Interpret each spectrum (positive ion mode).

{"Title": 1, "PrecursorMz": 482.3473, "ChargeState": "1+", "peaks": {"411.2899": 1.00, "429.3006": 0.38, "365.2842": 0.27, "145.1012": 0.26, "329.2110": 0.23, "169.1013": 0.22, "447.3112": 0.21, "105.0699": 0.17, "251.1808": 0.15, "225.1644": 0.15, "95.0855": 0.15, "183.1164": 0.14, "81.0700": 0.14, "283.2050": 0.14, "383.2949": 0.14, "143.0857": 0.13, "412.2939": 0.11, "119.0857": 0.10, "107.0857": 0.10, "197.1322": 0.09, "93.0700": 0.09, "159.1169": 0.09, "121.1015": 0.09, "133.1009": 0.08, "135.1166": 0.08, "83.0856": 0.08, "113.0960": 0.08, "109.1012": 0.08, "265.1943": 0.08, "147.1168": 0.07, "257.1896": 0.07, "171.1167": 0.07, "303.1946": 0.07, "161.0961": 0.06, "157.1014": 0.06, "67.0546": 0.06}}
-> Assigned ions: 429.3006 C27H41O4+, 411.2899 C27H39O3+, 365.2842 C26H37O+, 145.1012 C11H13+. C27H48NO6+; most likely C27H44O6 as [M+NH4]+. No structure assigned. Class: Steroids and steroid derivatives. Retention 4.9 min.
Structure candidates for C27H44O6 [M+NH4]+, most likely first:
  Ecdysone, CC(C(O)CCC(C)(C)O)C1CCC2(O)C3=CC(=O)C4CC(O)C(O)CC4(C)C3CCC12C, p=0.15
  Ponasterone A, CC(C)CCC(O)C(C)(O)C1CCC2(O)C3=CC(=O)C4CC(O)C(O)CC4(C)C3CCC12C, p=0.08
  CC(=CCCC(C)C1CCC2C3C(O)CC4CC(O)CC(O)C4(C)C3CC(O)C12C)C(=O)O, p=0.03
  none of these, p=0.74

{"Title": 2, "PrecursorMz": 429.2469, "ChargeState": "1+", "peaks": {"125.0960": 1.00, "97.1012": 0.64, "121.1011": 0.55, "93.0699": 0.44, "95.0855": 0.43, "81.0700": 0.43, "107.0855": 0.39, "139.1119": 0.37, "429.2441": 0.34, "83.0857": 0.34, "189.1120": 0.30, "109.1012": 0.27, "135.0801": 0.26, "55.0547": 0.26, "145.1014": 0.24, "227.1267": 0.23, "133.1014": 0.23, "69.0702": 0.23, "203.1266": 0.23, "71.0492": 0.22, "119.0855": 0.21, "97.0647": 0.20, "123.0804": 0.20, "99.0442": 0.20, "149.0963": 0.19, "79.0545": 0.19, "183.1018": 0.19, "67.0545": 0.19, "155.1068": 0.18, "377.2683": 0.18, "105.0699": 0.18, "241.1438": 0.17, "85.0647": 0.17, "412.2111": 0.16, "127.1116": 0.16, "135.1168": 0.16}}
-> The ion is C22H37O8+. Retention 4.8 min.

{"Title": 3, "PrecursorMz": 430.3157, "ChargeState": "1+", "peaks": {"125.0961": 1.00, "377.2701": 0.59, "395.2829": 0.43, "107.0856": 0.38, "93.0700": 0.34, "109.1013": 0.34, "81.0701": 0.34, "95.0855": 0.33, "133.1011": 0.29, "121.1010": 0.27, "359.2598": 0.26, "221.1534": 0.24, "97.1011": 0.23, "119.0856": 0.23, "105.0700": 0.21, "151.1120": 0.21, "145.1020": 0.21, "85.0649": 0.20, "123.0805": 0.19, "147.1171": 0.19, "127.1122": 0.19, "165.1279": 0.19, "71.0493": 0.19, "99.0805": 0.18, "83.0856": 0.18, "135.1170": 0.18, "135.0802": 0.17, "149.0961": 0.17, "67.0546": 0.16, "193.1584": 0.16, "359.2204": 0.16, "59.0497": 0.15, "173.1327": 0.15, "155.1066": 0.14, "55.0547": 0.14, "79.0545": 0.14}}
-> Main product ions: 377.2701 C23H37O4+, 125.0961 C8H13O+, 107.0856 C8H11+. C23H44NO6+; most likely C23H40O6 as [M+NH4]+. No structure assigned. Retention 4.9 min.

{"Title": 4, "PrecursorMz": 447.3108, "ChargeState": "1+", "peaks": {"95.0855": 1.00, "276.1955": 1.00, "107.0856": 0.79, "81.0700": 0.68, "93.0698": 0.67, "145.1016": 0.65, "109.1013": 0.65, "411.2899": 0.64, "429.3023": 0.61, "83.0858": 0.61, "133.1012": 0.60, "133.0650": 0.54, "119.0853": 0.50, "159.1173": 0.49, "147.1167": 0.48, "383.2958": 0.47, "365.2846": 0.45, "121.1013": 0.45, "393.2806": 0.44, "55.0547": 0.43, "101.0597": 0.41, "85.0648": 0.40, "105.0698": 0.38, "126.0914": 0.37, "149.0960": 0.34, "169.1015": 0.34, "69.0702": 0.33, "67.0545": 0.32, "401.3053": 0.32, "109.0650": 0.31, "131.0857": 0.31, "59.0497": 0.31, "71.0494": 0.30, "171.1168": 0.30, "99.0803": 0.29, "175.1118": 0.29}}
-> Peaks explained: 107.0856 C8H11+, 95.0855 C7H11+, 81.0700 C6H9+. The ion is C27H43O5+. Retention 4.7 min.

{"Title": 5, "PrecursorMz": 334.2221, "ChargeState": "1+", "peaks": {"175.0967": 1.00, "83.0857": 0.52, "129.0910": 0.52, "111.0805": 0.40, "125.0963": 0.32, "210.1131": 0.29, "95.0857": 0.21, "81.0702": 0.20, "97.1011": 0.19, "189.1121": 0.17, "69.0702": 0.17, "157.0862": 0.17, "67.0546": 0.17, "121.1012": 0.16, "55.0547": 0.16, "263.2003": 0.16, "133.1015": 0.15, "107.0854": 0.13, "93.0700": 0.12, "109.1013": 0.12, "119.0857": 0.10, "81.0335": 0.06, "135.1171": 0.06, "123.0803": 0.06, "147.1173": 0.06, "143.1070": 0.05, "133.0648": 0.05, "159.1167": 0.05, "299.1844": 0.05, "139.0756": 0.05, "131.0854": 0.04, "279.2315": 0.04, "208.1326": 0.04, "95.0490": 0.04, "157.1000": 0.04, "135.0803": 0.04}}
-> Fragments: 175.0967 C8H15O4+, 83.0857 C6H11+. C16H32NO6+; most likely C16H28O6 as [M+NH4]+. No structure assigned. Retention 4.8 min.

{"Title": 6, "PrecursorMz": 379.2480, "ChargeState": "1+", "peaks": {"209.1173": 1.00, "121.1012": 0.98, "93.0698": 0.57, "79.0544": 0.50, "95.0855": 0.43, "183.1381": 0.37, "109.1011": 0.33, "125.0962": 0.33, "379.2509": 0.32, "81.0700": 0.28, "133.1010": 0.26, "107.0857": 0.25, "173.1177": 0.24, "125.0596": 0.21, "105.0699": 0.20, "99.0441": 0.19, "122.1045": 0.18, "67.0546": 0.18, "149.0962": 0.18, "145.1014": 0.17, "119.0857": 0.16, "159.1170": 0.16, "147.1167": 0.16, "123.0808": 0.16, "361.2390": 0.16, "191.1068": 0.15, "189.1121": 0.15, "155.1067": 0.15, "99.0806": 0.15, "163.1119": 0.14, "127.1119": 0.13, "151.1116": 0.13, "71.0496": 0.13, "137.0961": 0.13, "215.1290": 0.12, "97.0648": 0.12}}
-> Assigned ions: 209.1173 C12H17O3+, 121.1012 C9H13+. The ion is C22H35O5+. Retention 4.9 min.

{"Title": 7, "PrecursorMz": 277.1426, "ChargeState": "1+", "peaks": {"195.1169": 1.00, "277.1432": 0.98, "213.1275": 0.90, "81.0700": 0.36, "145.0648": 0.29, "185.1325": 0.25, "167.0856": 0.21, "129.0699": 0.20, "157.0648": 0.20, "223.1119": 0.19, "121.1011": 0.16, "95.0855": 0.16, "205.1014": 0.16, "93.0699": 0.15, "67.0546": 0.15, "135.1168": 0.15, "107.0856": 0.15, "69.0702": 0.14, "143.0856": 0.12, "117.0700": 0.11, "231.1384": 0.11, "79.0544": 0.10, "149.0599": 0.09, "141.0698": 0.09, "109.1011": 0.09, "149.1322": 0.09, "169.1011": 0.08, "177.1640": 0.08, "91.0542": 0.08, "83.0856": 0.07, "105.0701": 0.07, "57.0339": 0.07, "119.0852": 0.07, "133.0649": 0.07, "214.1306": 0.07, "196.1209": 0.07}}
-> Peaks explained: 213.1275 C15H17O+, 195.1169 C15H15+, 145.0648 C10H9O+, 81.0700 C6H9+. The ion is C16H21O4+. Retention 4.9 min.

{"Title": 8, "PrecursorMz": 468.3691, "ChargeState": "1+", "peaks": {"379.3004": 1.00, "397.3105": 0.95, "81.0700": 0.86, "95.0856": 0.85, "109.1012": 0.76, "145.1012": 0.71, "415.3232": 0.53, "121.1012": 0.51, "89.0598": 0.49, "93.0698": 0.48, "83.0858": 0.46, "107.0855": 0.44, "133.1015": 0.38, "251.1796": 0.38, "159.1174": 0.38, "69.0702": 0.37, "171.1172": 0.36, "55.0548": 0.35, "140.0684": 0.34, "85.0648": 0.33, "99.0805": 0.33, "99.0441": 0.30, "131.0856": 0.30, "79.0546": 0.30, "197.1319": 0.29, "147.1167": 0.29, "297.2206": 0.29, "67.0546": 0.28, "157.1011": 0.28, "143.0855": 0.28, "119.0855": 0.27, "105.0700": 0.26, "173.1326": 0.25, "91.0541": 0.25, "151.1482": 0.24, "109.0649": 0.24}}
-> Peaks explained: 397.3105 C27H41O2+, 379.3004 C27H39O+, 81.0700 C6H9+. C27H50NO5+; most likely C27H46O5 as [M+NH4]+. No structure assigned. Class: Steroids and steroid derivatives. Retention 4.7 min.

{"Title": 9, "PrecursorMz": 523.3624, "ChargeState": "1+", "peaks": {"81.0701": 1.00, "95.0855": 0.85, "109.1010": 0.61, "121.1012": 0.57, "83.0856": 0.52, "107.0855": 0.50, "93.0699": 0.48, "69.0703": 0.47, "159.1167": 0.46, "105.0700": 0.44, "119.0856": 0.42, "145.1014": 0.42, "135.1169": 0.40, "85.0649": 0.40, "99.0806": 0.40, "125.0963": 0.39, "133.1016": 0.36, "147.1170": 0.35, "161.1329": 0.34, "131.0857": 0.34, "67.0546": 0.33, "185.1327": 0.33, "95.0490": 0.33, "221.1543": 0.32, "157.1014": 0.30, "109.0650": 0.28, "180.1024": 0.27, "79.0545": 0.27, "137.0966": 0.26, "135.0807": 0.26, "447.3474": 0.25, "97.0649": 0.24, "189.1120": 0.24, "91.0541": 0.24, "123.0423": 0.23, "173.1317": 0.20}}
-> Tentative composition C30H51O7+. Another ion of the same compound would help confirm this. Retention 4.8 min.

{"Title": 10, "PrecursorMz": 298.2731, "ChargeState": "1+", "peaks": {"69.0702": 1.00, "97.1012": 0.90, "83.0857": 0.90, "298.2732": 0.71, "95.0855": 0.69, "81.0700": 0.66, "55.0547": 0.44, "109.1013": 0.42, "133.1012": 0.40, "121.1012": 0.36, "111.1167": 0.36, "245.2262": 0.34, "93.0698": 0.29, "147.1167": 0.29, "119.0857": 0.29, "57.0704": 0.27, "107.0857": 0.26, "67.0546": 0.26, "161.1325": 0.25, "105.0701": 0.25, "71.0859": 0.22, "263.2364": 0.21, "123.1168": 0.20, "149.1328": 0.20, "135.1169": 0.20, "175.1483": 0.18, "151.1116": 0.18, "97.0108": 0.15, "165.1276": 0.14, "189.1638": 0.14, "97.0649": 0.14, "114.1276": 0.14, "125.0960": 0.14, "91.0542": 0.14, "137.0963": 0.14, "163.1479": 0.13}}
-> The ion is C18H36NO2+. Retention 4.8 min.

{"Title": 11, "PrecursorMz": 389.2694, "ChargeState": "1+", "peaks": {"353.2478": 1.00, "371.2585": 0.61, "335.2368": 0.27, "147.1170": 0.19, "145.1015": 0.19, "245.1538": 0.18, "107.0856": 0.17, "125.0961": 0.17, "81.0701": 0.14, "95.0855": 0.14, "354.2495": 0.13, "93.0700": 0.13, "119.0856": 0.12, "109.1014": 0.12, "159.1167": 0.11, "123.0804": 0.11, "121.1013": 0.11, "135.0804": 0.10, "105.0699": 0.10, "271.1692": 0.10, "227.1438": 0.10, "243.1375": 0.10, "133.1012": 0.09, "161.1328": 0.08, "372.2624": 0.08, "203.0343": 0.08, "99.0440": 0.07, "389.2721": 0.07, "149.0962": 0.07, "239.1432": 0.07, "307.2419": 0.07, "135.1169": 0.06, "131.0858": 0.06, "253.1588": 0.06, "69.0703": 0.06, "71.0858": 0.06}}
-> Peaks explained: 371.2585 C24H35O3+, 353.2478 C24H33O2+, 335.2368 C24H31O+, 147.1170 C11H15+, 145.1015 C11H13+, 107.0856 C8H11+. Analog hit: Alfaxalone | CC(=O)C1CCC2C3CCC4CC(O)CCC4(C)C3C(=O)CC12C | [M+H]+ | delta +56.0262 | +C3H4O. (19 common, 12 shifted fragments) Formula C24H36O4, [M+H]+. Treat the relationship as a lead only. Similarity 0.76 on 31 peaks. Retention 4.8 min.

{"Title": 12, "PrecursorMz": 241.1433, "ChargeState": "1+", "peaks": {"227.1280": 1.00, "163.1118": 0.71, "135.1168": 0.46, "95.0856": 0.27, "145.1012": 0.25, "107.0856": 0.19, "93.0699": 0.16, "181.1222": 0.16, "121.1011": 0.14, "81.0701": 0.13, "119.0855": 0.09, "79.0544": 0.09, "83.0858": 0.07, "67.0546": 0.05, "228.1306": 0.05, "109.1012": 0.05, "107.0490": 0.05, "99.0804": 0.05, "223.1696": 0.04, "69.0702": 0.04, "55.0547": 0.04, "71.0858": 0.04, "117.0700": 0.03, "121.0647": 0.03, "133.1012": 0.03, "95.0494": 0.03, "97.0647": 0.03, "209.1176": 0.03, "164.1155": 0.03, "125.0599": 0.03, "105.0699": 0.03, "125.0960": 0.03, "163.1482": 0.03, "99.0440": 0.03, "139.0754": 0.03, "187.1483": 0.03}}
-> Fragments: 227.1280 C12H19O4+, 163.1118 C11H15O+, 145.1012 C11H13+, 135.1168 C10H15+, 107.0856 C8H11+, 95.0856 C7H11+. C13H21O4+; most likely C13H20O4 as [M+H]+. No structure assigned. Retention 4.8 min.

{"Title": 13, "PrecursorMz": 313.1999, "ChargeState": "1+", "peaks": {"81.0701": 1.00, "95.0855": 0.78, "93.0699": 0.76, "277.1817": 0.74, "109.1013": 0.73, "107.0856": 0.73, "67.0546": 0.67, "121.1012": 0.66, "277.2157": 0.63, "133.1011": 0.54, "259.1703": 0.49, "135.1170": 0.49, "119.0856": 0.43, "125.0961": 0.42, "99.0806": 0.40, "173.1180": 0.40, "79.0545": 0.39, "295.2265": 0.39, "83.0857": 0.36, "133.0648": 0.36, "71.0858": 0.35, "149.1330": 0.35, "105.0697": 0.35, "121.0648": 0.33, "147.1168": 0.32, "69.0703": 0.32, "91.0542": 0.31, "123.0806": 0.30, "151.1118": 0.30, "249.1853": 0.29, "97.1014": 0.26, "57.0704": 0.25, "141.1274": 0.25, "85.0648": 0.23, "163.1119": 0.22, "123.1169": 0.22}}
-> Fragments: 109.1013 C8H13+, 95.0855 C7H11+, 93.0699 C7H9+, 81.0701 C6H9+. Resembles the [M+H-H2O]+ spectrum of FA 18:2;O3 (m/z 311.2217); the precursor differs by +O -CH2. 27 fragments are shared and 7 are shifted. Ion formula C17H29O5+. The scaffold is a hypothesis. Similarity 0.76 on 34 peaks. Retention 4.9 min.

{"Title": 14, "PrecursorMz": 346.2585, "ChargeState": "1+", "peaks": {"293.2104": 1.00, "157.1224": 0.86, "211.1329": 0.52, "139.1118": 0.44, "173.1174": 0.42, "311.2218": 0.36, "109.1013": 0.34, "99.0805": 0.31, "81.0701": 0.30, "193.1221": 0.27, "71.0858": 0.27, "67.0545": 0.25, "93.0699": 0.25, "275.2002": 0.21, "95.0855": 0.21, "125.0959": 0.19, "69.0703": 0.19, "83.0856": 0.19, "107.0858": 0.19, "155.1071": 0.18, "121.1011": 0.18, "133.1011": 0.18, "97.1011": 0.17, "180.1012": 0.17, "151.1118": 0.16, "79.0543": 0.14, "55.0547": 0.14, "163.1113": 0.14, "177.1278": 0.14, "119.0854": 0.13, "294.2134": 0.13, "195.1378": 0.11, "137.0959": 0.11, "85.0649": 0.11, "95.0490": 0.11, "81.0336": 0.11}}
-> Peaks explained: 293.2104 C18H29O3+, 157.1224 C9H17O2+, 139.1118 C9H15O+. C18H36NO5+; most likely C18H32O5 as [M+NH4]+. No structure assigned. Retention 4.7 min.

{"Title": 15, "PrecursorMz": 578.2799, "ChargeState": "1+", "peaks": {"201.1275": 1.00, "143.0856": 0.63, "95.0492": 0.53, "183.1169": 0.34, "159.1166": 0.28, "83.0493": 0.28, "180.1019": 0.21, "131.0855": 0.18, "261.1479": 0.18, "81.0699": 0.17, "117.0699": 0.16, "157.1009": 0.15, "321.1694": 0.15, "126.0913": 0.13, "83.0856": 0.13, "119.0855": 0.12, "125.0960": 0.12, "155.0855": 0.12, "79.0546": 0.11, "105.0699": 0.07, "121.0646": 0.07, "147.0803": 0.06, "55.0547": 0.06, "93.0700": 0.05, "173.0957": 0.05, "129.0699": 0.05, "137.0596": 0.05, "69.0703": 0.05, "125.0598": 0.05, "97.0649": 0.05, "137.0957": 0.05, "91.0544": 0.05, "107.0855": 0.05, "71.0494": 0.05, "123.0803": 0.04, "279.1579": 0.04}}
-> Fragments: 201.1275 C14H17O+, 143.0856 C11H11+, 95.0492 C6H7O+. The ion is C26H44NO13+. Retention 4.8 min.

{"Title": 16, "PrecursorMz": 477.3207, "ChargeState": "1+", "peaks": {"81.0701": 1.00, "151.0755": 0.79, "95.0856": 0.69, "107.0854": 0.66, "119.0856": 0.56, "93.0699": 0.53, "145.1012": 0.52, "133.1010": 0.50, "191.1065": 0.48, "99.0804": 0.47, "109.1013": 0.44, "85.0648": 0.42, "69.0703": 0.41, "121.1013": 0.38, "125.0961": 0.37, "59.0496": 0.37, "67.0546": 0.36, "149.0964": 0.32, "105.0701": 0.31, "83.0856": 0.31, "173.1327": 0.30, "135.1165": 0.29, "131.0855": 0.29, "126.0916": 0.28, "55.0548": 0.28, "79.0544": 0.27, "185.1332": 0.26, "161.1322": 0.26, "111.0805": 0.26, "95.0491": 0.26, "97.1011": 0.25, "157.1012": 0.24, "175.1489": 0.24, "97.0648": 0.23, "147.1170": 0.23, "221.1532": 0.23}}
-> Peaks explained: 151.0755 C9H11O2+, 81.0701 C6H9+. The ion is C28H45O6+. Retention 4.7 min.

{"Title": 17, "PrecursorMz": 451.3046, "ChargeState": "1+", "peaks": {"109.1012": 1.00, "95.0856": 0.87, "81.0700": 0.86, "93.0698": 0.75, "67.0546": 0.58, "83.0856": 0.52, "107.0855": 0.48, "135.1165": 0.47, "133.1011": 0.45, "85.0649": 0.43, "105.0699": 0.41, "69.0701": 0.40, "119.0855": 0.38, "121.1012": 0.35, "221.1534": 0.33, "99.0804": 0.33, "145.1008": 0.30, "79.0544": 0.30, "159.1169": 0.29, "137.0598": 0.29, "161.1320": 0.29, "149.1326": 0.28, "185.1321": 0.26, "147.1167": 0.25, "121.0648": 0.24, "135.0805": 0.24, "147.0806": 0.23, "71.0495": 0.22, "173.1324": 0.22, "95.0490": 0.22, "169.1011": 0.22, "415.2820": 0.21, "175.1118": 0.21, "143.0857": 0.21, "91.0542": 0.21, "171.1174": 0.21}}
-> Fragment formulas: 109.1012 C8H13+, 95.0856 C7H11+, 81.0700 C6H9+. The ion is C26H43O6+. Retention 4.9 min.

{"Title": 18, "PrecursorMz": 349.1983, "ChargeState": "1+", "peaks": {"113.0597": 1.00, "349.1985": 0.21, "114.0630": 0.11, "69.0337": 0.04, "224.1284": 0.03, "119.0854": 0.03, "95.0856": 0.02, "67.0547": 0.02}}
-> Fragments: 113.0597 C6H9O2+, 69.0337 C4H5O+. C18H30NaO5+; most likely C18H30O5 as [M+Na]+. No structure assigned. Retention 4.8 min.

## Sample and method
Species: Homo sapiens
MS platform: Q Exactive
Study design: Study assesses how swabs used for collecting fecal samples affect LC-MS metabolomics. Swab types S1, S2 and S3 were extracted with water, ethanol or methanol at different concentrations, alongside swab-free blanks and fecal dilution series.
Method: C18 RP-UHPLC Q Exactive positive
Material: feces
Dose: 20 mg feces
Dataset: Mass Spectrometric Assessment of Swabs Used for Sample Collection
